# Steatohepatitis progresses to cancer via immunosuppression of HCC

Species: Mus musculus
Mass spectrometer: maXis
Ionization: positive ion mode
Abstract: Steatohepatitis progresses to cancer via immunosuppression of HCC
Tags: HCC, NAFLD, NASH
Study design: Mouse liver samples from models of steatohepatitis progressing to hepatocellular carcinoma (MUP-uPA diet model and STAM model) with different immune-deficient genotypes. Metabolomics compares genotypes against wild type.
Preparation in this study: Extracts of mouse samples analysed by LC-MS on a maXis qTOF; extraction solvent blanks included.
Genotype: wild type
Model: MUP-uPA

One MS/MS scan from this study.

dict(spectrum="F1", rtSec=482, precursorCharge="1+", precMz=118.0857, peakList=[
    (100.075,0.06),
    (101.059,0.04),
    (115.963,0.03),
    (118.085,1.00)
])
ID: The ion is C5H12NO2+.
